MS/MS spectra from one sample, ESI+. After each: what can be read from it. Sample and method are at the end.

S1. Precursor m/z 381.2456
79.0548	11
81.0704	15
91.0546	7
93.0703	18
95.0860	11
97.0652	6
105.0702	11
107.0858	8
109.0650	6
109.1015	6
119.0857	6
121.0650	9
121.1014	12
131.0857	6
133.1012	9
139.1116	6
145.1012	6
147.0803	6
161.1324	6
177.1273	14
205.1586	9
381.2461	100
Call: Formula only (level 4): ion C22H37O3S+; adduct uncertain. Eluted at 489 s.
Annotated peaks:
  79.0548 C6H7+
  81.0704 C6H9+
  91.0546 C7H7+
  93.0703 C7H9+
  95.0860 C7H11+
  97.0652 C6H9O+
  105.0702 C8H9+
  107.0858 C8H11+
  109.0650 C7H9O+
  109.1015 C8H13+
  119.0857 C9H11+
  121.0650 C8H9O+
  121.1014 C9H13+
  131.0857 C10H11+
  133.1012 C10H13+
  139.1116 C9H15O+
  145.1012 C11H13+
  147.0803 C10H11O+
  161.1324 C12H17+
  177.1273 C12H17O+
  205.1586 C14H21O+
  381.2461 C22H37O3S+ (precursor)

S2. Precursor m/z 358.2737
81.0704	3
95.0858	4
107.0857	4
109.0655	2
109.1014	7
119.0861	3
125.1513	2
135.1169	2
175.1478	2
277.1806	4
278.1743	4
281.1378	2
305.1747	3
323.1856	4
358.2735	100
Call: Composition C23H36NO2+; not identified further. Eluted at 496 s.
Annotated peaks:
  81.0704 C6H9+
  95.0858 C7H11+
  107.0857 C8H11+
  109.0655 C7H9O+
  109.1014 C8H13+
  119.0861 C9H11+
  135.1169 C10H15+
  175.1478 C13H19+
  358.2735 C23H36NO2+ (precursor)

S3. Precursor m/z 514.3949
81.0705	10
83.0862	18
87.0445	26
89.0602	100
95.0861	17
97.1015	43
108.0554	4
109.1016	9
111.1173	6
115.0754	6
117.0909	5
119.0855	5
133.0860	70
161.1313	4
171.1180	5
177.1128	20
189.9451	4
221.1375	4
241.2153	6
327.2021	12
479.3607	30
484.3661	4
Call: Likely formula C25H52O9 ([M+NH4]+, ion C25H56NO9+). Eluted at 501 s.
Ranked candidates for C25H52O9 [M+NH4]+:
  0.19 CCCCCCCCCC(O)COCCOCCOCCOCCOCCOCCOCCO
  0.15 OCCCCCCCCCCCOCCOCCOCCOCCOCCOCCOCCO (in silico)
  0.66 none of these
Annotated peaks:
  81.0705 C6H9+
  83.0862 C6H11+
  87.0445 C4H7O2+
  89.0602 C4H9O2+
  95.0861 C7H11+
  97.1015 C7H13+
  109.1016 C8H13+
  111.1173 C8H15+
  115.0754 C6H11O2+
  117.0909 C6H13O2+
  119.0855 C9H11+
  133.0860 C6H13O3+
  171.1180 C13H15+
  177.1128 C8H17O4+
  327.2021 C14H31O8+

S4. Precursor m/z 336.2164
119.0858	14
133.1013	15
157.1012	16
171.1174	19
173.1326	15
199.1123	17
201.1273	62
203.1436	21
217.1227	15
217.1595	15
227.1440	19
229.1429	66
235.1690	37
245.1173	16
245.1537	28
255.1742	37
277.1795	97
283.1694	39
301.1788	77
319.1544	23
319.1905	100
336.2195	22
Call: Likely formula C19H26O4 ([M+NH4]+, ion C19H30NO4+). Eluted at 500 s.
Annotated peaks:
  119.0858 C9H11+
  133.1013 C10H13+
  157.1012 C12H13+
  171.1174 C13H15+
  173.1326 C13H17+
  201.1273 C14H17O+
  203.1436 C14H19O+
  217.1227 C14H17O2+
  217.1595 C15H21O+
  227.1440 C16H19O+
  229.1429 C12H21O4+
  235.1690 C15H23O2+
  245.1537 C16H21O2+ (C3H9NO2 lost)
  255.1742 C18H23O+ (CH7NO3 lost)
  277.1795 C17H25O3+ (C2H5NO lost)
  283.1694 C19H23O2+ (2 H2O + NH3 lost)
  319.1905 C19H27O4+ (NH3 lost)
  336.2195 C19H30NO4+ (precursor)

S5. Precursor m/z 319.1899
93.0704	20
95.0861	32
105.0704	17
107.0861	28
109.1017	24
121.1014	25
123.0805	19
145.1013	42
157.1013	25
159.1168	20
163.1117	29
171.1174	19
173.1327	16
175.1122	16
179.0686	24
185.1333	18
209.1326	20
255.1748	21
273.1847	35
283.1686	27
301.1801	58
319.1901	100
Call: Composition C19H27O4+; not identified further. Eluted at 506 s.
Annotated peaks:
  93.0704 C7H9+
  95.0861 C7H11+
  105.0704 C8H9+
  107.0861 C8H11+
  109.1017 C8H13+
  121.1014 C9H13+
  123.0805 C8H11O+
  145.1013 C11H13+
  157.1013 C12H13+
  159.1168 C12H15+
  163.1117 C11H15O+
  171.1174 C13H15+
  173.1327 C13H17+
  175.1122 C12H15O+
  185.1333 C14H17+
  209.1326 C16H17+
  255.1748 C18H23O+ (CH2O2 + H2O lost)
  273.1847 C18H25O2+ (CH2O2 lost)
  301.1801 C19H25O3+ (H2O lost)
  319.1901 C19H27O4+ (precursor)

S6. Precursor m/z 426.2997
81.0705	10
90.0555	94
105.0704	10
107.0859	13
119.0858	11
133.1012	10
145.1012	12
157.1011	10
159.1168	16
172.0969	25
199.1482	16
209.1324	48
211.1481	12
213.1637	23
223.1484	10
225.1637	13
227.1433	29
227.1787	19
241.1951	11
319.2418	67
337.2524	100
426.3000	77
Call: Level 3: related to the [M+H-2H2O]+ ion of Ala-DCA, CC(NC(=O)CCC(C)C1CCC2C3CCC4CC(O)CCC4(C)C3CC(O)C12C)C(=O)O, with -H2 (-2.0157 Da). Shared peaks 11, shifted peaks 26. Ion formula C27H40NO3+. The scaffold is a hypothesis. Eluted at 506 s.
Annotated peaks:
  81.0705 C6H9+
  90.0555 C3H8NO2+
  105.0704 C8H9+
  107.0859 C8H11+
  119.0858 C9H11+
  133.1012 C10H13+
  145.1012 C11H13+
  157.1011 C12H13+
  159.1168 C12H15+
  172.0969 C8H14NO3+
  199.1482 C15H19+
  209.1324 C16H17+
  211.1481 C16H19+
  213.1637 C16H21+
  223.1484 C17H19+
  225.1637 C17H21+
  227.1433 C16H19O+
  241.1951 C18H25+
  319.2418 C24H31+
  337.2524 C24H33O+ (C3H7NO2 lost)
  426.3000 C27H40NO3+ (precursor)

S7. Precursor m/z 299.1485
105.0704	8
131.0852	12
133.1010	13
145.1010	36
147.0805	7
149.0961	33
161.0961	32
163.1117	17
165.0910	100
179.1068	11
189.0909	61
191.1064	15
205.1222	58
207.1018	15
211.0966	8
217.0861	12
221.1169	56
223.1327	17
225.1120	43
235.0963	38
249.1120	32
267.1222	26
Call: Likely formula C15H22O6 ([M+H]+, ion C15H23O6+). Eluted at 511 s.
Annotated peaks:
  105.0704 C8H9+
  131.0852 C10H11+
  133.1010 C10H13+
  145.1010 C11H13+
  147.0805 C10H11O+
  149.0961 C10H13O+
  161.0961 C11H13O+
  163.1117 C11H15O+
  165.0910 C10H13O2+
  179.1068 C11H15O2+
  189.0909 C12H13O2+
  191.1064 C12H15O2+
  205.1222 C13H17O2+ (C2H6O4 lost)
  207.1018 C12H15O3+ (C3H8O3 lost)
  211.0966 C11H15O4+ (C4H8O2 lost)
  217.0861 C13H13O3+ (C2H10O3 lost)
  221.1169 C13H17O3+ (C2H6O3 lost)
  223.1327 C13H19O3+ (C2H4O3 lost)
  225.1120 C12H17O4+ (C3H6O2 lost)
  235.0963 C13H15O4+ (C2H8O2 lost)
  249.1120 C14H17O4+ (CH6O2 lost)
  267.1222 C14H19O5+ (CH4O lost)

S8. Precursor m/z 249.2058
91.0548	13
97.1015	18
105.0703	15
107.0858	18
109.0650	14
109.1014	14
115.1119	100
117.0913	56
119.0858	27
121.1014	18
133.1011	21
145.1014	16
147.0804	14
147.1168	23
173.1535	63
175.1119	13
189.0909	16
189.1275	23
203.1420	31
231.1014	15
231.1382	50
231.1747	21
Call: Likely formula C13H28O4 ([M+H]+, ion C13H29O4+). Eluted at 485 s.
Annotated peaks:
  91.0548 C7H7+
  97.1015 C7H13+
  105.0703 C8H9+
  107.0858 C8H11+
  109.0650 C7H9O+
  109.1014 C8H13+
  115.1119 C7H15O+
  117.0913 C6H13O2+
  119.0858 C9H11+
  121.1014 C9H13+
  133.1011 C10H13+
  147.1168 C11H15+
  173.1535 C10H21O2+ (C3H8O2 lost)

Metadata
Source given for the study: environmental samples
Acquired on: Q Exactive
Run details: material: seawater dissolved organic matter; depth (m): 10; method: C18 reverse phase, Q Exactive; setting: reef; extract: solid phase extraction (PPL), methanol elution
Project: DOM samples from Aruba 2019
